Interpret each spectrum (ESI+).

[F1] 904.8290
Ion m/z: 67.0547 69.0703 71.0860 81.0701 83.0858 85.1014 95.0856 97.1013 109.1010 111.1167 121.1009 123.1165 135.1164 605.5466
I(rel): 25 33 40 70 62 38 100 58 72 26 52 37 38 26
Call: Lipid: TG 54:2 (C57H106O6, [M+NH4]+). tR 12.5 min.

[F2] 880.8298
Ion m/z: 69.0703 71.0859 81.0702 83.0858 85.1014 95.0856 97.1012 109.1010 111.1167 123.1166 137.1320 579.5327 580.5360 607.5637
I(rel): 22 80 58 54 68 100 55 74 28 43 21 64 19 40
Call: triacylglycerol; TG 52:0; C55H106O6; [M+NH4]+. tR 12.8 min.

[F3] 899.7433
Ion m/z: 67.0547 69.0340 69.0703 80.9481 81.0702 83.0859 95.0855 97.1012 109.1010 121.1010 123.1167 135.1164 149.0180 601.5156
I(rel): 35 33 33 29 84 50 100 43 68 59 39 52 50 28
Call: Ion formula probably C55H104KO6+. tR 12.2 min.

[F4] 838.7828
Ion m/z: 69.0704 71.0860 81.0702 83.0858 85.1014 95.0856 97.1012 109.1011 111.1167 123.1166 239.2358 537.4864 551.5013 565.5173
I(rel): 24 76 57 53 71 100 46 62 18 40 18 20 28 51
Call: Composition C52H104NO6+; not identified further. Likely class: Glycerolipids. (p = 0.99). tR 12.1 min.

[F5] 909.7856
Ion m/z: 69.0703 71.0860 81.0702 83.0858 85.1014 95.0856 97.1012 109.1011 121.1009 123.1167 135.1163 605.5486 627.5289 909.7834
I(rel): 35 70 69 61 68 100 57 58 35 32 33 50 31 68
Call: Likely formula C57H106O6 ([M+Na]+, ion C57H106NaO6+). Likely class: Glycerolipids. (p = 0.90). tR 12.1 min.

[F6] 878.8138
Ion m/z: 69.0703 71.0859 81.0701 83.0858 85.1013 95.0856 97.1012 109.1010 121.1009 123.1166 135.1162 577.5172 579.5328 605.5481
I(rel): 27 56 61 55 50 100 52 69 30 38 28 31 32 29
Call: triacylglycerol; TG 52:1; C55H104O6; [M+NH4]+. tR 12.4 min.

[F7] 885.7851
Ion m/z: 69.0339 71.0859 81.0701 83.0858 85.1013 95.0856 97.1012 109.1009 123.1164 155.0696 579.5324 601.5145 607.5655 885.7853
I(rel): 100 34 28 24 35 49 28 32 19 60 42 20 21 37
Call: Ion formula probably C55H106NaO6+. tR 12.8 min.

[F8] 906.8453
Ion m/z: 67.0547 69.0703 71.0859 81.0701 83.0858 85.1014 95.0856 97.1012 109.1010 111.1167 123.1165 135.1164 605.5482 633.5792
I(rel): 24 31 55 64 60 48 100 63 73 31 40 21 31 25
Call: Lipid: TG 54:1 (C57H108O6, [M+NH4]+). tR 12.7 min.

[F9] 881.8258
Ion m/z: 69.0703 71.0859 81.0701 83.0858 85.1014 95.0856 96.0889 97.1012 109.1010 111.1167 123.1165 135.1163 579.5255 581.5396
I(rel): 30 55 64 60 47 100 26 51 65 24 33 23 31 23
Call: Composition C54H109N2O6+; not identified further. Another ion of the same compound would help confirm this. (p = 0.91). tR 12.3 min.

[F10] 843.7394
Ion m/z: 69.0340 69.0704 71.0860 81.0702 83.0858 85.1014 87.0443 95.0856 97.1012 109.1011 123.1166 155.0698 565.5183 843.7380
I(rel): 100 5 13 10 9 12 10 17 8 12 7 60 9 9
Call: Ion formula probably C52H100NaO6+. tR 12.1 min.

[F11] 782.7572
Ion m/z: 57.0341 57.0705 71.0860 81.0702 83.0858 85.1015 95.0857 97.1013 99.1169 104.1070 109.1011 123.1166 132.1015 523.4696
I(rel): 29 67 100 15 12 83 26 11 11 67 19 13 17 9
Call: Composition C49H100NO5+; not identified further. Likely class: Glycerolipids. (p = 0.92). tR 12.0 min.

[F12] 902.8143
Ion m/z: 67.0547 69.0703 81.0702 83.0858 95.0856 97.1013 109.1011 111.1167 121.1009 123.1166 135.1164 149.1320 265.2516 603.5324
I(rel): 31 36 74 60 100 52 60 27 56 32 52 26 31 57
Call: [M+NH4]+ of TG 54:3, C57H104O6 (rule-based lipid annotation). tR 11.8 min.

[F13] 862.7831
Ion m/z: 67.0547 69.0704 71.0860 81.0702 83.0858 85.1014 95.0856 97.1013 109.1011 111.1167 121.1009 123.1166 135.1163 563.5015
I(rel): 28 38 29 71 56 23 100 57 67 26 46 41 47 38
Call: Lipid: TG 51:2 (C54H100O6, [M+NH4]+). tR 11.4 min.

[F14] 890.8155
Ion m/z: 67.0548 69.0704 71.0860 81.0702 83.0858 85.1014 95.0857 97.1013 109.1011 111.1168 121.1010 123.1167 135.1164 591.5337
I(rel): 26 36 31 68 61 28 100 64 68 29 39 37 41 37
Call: Composition C56H108NO6+; not identified further. Likely class: Glycerolipids. (p = 0.96). tR 11.9 min.

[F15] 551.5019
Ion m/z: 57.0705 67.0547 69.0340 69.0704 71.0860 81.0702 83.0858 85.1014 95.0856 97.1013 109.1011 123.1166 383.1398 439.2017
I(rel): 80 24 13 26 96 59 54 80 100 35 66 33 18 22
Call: Composition C35H67O4+; not identified further. Likely class: Glycerolipids. (p = 1.00). tR 11.9 min.

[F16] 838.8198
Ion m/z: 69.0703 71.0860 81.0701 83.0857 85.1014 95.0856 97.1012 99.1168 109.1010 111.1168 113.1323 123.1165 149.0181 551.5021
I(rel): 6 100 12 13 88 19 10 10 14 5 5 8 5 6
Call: Ion formula probably C53H108NO5+. tR 13.0 min.

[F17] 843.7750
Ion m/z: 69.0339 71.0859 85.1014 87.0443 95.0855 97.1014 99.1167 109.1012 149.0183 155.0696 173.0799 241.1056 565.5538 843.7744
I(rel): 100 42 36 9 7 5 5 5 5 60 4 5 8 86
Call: Ion formula probably C53H104NaO5+. tR 13.0 min.

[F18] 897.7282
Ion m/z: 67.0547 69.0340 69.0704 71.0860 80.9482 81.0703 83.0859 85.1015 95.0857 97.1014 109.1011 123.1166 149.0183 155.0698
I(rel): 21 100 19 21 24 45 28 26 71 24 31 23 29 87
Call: Ion formula probably C55H102KO6+. tR 11.9 min.

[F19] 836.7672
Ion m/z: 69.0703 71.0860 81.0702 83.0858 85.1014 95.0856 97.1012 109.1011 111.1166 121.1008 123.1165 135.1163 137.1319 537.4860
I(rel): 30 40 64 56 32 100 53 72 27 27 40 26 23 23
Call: Lipid: TG 49:1 (C52H98O6, [M+NH4]+). tR 11.4 min.

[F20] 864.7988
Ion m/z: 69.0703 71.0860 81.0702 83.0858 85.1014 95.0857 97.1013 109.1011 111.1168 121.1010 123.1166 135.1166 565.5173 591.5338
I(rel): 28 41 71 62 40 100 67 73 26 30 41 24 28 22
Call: triacylglycerol; TG 51:1; C54H102O6; [M+NH4]+. Only the total of carbons and double bonds is known. tR 11.9 min.

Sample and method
Source: Mus musculus
Acquired on: Q Exactive Plus
Material: cells
Treatment: acetamiprid
Strain: Neuro-2a
Data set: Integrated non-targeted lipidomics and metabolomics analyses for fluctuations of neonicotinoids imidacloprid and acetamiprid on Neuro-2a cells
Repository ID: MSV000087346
